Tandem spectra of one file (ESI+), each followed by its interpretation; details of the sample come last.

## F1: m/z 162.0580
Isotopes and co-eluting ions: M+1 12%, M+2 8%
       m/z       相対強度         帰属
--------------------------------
  162.0588       0.09 C6H12NO2S+ (precursor)
  128.0626       0.19
  121.0289       0.05
  116.0531       0.10 C5H10NS+ (CH2O2 lost)
  105.0009       0.08 C3H5O2S+ (C3H7N lost)
   99.0266       0.17 C5H7S+ (CH5NO2 lost)
   91.9522       0.05
   86.9902       0.13 C3H3OS+ (C3H9NO lost)
   76.9109       0.04
   73.0111       0.10 C3H5S+ (C3H7NO2 lost)
   65.0389       0.07 C5H5+ (CH7NO2S lost)
   58.9955       1.00   C2H3S+
   58.0656       0.81   C3H8N+
ID: Likely formula C6H11NO2S ([M+H]+, ion C6H12NO2S+). RT = 214 s Collision energy 53.
Possible structures for C6H11NO2S [M+H]+ (probability): CC1(C)NC(C(=O)O)CS1 (29%); 2-ethyl-1,3-thiazolidine-4-carboxylic acid, CCC1NC(C(=O)O)CS1 (24%); 6-methylthiomorpholine-3-carboxylic acid, CC1CNC(C(=O)O)CS1 (4%); something else (43%)

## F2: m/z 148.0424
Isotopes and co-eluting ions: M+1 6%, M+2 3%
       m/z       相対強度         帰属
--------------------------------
  148.0432       0.07 C5H10NO2S+ (precursor)
  131.0167       0.10 C5H7O2S+ (NH3 lost)
  123.9652       0.02
  109.1060       0.02
  105.0009       0.06 C3H5O2S+ (C2H5N lost)
  102.0373       0.10 C4H8NS+ (CH2O2 lost)
   86.9900       0.13 C3H3OS+ (C2H7NO lost)
   85.0109       0.30 C4H5S+ (CH5NO2 lost)
   76.0218       0.03
   64.9277       0.05
   61.0111       0.03
   58.9955       1.00 C2H3S+ (C3H7NO2 lost)
   57.9878       0.03
ID: Ion formula C5H10NO2S+; adduct and structure open. RT = 224 s Collision energy 53.

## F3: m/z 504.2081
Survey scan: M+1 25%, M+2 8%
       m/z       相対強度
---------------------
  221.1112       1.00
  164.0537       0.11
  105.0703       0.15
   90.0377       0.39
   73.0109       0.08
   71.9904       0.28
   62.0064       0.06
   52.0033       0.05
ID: Unassigned. RT = 230 s Collision energy 53.

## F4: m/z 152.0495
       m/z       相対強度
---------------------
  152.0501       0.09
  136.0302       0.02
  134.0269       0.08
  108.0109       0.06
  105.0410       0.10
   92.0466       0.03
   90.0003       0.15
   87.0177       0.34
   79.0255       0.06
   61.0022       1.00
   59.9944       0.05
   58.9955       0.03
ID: No annotation. RT = 230 s Collision energy 53.

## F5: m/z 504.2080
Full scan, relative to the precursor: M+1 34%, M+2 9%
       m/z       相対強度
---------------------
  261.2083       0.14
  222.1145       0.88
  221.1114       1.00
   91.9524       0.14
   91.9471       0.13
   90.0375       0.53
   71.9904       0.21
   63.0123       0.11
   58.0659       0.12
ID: Unknown. RT = 233 s Collision energy 53.

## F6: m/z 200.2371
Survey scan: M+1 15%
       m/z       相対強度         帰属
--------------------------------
  200.2379       1.00 C13H30N+ (precursor)
  142.1099       0.03
   71.0858       0.11   C5H11+
   57.0703       0.34    C4H9+
ID: Ion formula C13H30N+; adduct and structure open. Likely class: Organonitrogen compounds. RT = 237 s Collision energy 53.

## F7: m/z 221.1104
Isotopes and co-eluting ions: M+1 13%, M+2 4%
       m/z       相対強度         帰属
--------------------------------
  221.1114       1.00 C12H17N2S+ (precursor)
  164.0535       0.13 C9H10NS+ (C3H7N lost)
  162.8971       0.01
  154.0745       0.01
  149.0294       0.01
  147.0922       0.06 C9H11N2+ (C3H6S lost)
  137.0426       0.01
  132.0688       0.02
  131.0735       0.02
  130.0654       0.03 C9H8N+ (C3H9NS lost)
  129.0666       0.01
  121.0893       0.04 C8H11N+•
  120.0814       0.06 C8H10N+ (*Nc1c(C)cccc1C)
  117.0577       0.01
  106.0655       0.07   C7H8N+
  105.0703       0.13 C8H9+ (*c1c(C)cccc1C)
  105.0454       0.01
  103.0546       0.09    C8H7+
  100.0218       0.02 C4H6NS+ (*C1=NCCCS1)
   95.0494       0.04
   93.0705       0.01
   91.0544       0.01
   90.0375       0.36  C3H8NS+
   79.0545       0.07
   77.0387       0.01
   75.0265       0.02   C3H7S+
   73.0110       0.07   C3H5S+
   71.9905       0.23  C2H2NS+
   67.0419       0.02
   62.0063       0.08   CH4NS+
   58.0656       0.05   C3H8N+
   56.0499       0.01
   53.0391       0.01
   50.9911       0.01
ID: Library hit: Xylazine; C12H16N2S; [M+H]+; Cc1cccc(C)c1NC1=NCCCS1. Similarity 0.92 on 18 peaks. RT = 243 s Collision energy 53.

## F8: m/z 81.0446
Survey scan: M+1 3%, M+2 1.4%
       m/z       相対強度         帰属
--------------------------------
   81.0450       0.41 C4H5N2+ (precursor)
   72.9995       0.05
   54.0344       1.00 C3H4N+ (HCN lost)
   53.9979       0.16
ID: Likely formula C4H4N2 ([M+H]+, ion C4H5N2+). RT = 243 s Collision energy 53.
Possible structures for C4H4N2 [M+H]+ (probability): Pyrimidine, c1cncnc1 (30%); Pyrazine, c1cnccn1 (27%); Pyridazine, c1ccnnc1 (9%); something else (34%)

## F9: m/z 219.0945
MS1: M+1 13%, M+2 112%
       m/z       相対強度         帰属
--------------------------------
  219.0958       1.00 C12H15N2S+ (precursor)
  191.0641       0.08 C10H11N2S+ (C2H4 lost)
  163.0318       0.02
  162.0378       0.92 C9H8NS+ (C3H7N lost)
  147.0922       0.04 C9H11N2+ (C3H4S lost)
  146.0607       0.05
  145.0767       0.03
  135.0267       0.44 C8H7S+ (C4H8N2 lost)
  134.0190       0.04
  130.0655       0.05 C9H8N+ (C3H7NS lost)
  120.0813       0.03
  118.0656       0.16   C8H8N+
  117.0575       0.05
  111.1477       0.01
  104.0622       0.01
  103.0546       0.02
   91.0546       0.15    C7H7+
   82.9573       0.01
ID: Likely formula C12H14N2S ([M+H]+, ion C12H15N2S+). RT = 246 s Collision energy 53.

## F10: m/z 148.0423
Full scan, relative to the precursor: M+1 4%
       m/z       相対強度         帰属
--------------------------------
  148.0431       0.07 C5H10NO2S+ (precursor)
  131.0163       0.11 C5H7O2S+ (NH3 lost)
  105.0010       0.07 C3H5O2S+ (C2H5N lost)
  102.0377       0.07 C4H8NS+ (CH2O2 lost)
   86.9902       0.13 C3H3OS+ (C2H7NO lost)
   85.0109       0.24 C4H5S+ (CH5NO2 lost)
   76.0219       0.06 C2H6NS+ (C3H4O2 lost)
   64.9277       0.05
   61.0109       0.02
   58.9955       1.00 C2H3S+ (C3H7NO2 lost)
   57.9877       0.05
   55.0183       0.02
ID: Ion formula C5H10NO2S+; adduct and structure open. RT = 247 s Collision energy 53.

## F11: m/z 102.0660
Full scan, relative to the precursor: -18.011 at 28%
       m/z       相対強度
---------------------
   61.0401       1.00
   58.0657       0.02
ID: Ion formula C3H8N3O+; adduct and structure open. RT = 249 s Collision energy 53.

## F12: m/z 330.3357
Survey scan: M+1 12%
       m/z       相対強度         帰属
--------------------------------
  330.3375       1.00 C20H44NO2+ (precursor)
  312.3276       0.07 C20H42NO+ (H2O lost)
  106.0864       0.11
  102.0917       0.08
   88.0759       0.25
   70.0655       0.31
   57.0703       0.17    C4H9+
ID: Ion formula C20H44NO2+; adduct and structure open. RT = 250 s Collision energy 53.

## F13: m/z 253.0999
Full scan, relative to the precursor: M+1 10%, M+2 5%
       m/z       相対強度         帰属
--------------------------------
  253.1013       1.00 C12H17N2O2S+ (precursor)
  191.0644       0.63 C10H11N2S+ (C2H6O2 lost)
  180.0484       0.23 C9H10NOS+ (C3H7NO lost)
  179.0646       0.17 C9H11N2S+ (C3H6O2 lost)
  164.0535       0.17 C9H10NS+ (C3H7NO2 lost)
  164.0408       0.06
  163.0455       0.04
  163.0330       0.05 C8H7N2S+ (C4H10O2 lost)
  162.0378       0.17 C9H8NS+ (C3H9NO2 lost)
  153.0375       0.04  C8H9OS+
  152.0537       0.04 C8H10NS+
  149.0300       0.07 C8H7NS+•
  148.0761       0.03 C9H10NO+
  148.0223       0.11  C8H6NS+
  137.0424       0.03   C8H9S+
  135.0267       0.05   C8H7S+
  132.0812       0.59  C9H10N+
  131.0735       0.19  C9H9N+•
  130.0658       0.54   C9H8N+
  121.0653       0.06   C8H9O+
  120.0812       0.49  C8H10N+
  118.0655       0.10   C8H8N+
  117.0577       0.41  C8H7N+•
  108.0811       0.07  C7H10N+
  105.0703       0.27    C8H9+
  105.0451       0.05  C6H5N2+
  104.0500       0.04   C7H6N+
  103.0546       0.60    C8H7+
   97.0110       0.05   C5H5S+
   95.0495       0.25   C6H7O+
   93.0701       0.16    C7H9+
   93.0579       0.04
   91.0546       0.28    C7H7+
   79.0544       0.17    C6H7+
   57.0340       0.03   C3H5O+
   53.0390       0.07    C4H5+
ID: Likely formula C12H16N2O2S ([M+H]+, ion C12H17N2O2S+). RT = 253 s Collision energy 53.

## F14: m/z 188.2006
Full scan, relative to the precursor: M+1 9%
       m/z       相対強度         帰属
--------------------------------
  188.2011       0.35 C11H26NO+ (precursor)
   76.0760       0.57 C3H10NO+
   71.0861       0.34   C5H11+
   64.9275       0.62
   58.0655       1.00   C3H8N+
   57.0703       0.50    C4H9+
ID: Likely formula C11H25NO ([M+H]+, ion C11H26NO+). RT = 266 s Collision energy 53.

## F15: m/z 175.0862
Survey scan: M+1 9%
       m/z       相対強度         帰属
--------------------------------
  134.0605       1.00 C8H8NO+ (C2H3N lost)
  133.0528       0.01
  117.0578       0.02
  116.0500       0.04 C8H6N+ (C2H5NO lost)
  107.0499       0.02
  106.0655       0.42 C7H8N+ (C3H3NO lost)
  105.0445       0.04 C6H5N2+ (C4H6O lost)
  105.0339       0.21 C7H5O+ (C3H6N2 lost)
   95.0494       0.15 C6H7O+ (C4H4N2 lost)
   89.0389       0.03
   79.0545       0.29 C6H7+ (C4H4N2O lost)
   77.0388       0.01
   53.0391       0.04
ID: Ion formula C10H11N2O+; adduct and structure open. RT = 269 s Collision energy 53.

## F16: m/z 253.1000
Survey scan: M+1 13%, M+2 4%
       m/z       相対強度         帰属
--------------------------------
  253.1012       1.00 C12H17N2O2S+ (precursor)
  217.0806       0.02 C12H13N2S+ (2 H2O lost)
  191.0643       0.52 C10H11N2S+ (C2H6O2 lost)
  180.0483       0.21 C9H10NOS+ (C3H7NO lost)
  179.0643       0.12 C9H11N2S+ (C3H6O2 lost)
  164.0534       0.14 C9H10NS+ (C3H7NO2 lost)
  164.0406       0.06 C8H8N2S+•
  163.0456       0.05
  163.0329       0.04 C8H7N2S+ (C4H10O2 lost)
  162.0376       0.14 C9H8NS+ (C3H9NO2 lost)
  159.0915       0.02 C10H11N2+ (C2H6O2S lost)
  152.0534       0.04 C8H10NS+
  149.0297       0.04
  148.0760       0.03 C9H10NO+
  148.0220       0.08  C8H6NS+
  137.0417       0.02   C8H9S+
  132.0812       0.41  C9H10N+
  131.0734       0.14  C9H9N+•
  130.0656       0.42   C9H8N+
  121.0653       0.05   C8H9O+
  120.0812       0.40  C8H10N+
  118.0655       0.06   C8H8N+
  117.0577       0.37  C8H7N+•
  108.0810       0.05  C7H10N+
  105.0702       0.21    C8H9+
  105.0453       0.06  C6H5N2+
  104.0497       0.03   C7H6N+
  103.0546       0.45    C8H7+
   97.0111       0.03   C5H5S+
   95.0494       0.20   C6H7O+
   93.0702       0.12    C7H9+
   93.0577       0.02
   91.0545       0.23    C7H7+
   79.0544       0.12    C6H7+
   65.0390       0.04    C5H5+
   53.0391       0.05    C4H5+
ID: Likely formula C12H16N2O2S ([M+H]+, ion C12H17N2O2S+). RT = 276 s Collision energy 53.

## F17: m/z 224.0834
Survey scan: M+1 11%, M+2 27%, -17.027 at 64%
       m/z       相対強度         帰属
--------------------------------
  224.0843       0.06 C12H15ClNO+ (precursor)
  207.0577       0.22 C12H12ClO+ (NH3 lost)
  179.1372       0.04
  179.0627       0.09 C11H12Cl+ (CH3NO lost)
  165.0108       0.06 C9H6ClO+ (C3H9N lost)
  154.0784       0.05
  153.0703       0.07
  152.0620       0.05
  128.0627       0.09
  125.0157       1.00 C7H6Cl+ (C5H9NO lost)
  122.0075       0.04
  116.0625       0.12   C9H8+•
  115.0547       0.12    C9H7+
  113.9642       0.07
   99.0001       0.04  C5H4Cl+
   93.0113       0.04
   89.0389       0.09    C7H5+
   72.9374       0.09
   67.0546       0.05    C5H7+
   56.9427       0.09
ID: Ion formula C12H15ClNO+; adduct and structure open. Likely class: Benzene and substituted derivatives. RT = 279 s Collision energy 53.

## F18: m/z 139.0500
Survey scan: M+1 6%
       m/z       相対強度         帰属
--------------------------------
  139.0507       0.63 C6H7N2O2+ (precursor)
  121.0401       0.73 C6H5N2O+ (H2O lost)
   95.0607       0.22 C5H7N2+ (CO2 lost)
   93.0451       1.00 C5H5N2+ (CH2O2 lost)
   81.1122       0.05
   68.0498       0.13 C4H6N+ (C2HNO2 lost)
   66.0343       0.25 C4H4N+ (C2H3NO2 lost)
   60.0895       0.05
ID: C6H6N2O2, seen as [M+H]+. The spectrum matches Urocanic acid, O=C(O)C=Cc1cnc[nH]1 (MSI level 2). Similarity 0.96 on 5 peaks. RT = 279 s Collision energy 53.

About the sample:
Organism: Rattus norvegicus
Instrument: Thermo Q Exactive Orbitrap
Sample: time: 3 weeks treatment; material: serum; treatment: vehicle (saline); health: control (group housed); chromatography: HILIC; SeQuant ZIC-HILIC (150 x 2.1mm,5um); group: Control
Title: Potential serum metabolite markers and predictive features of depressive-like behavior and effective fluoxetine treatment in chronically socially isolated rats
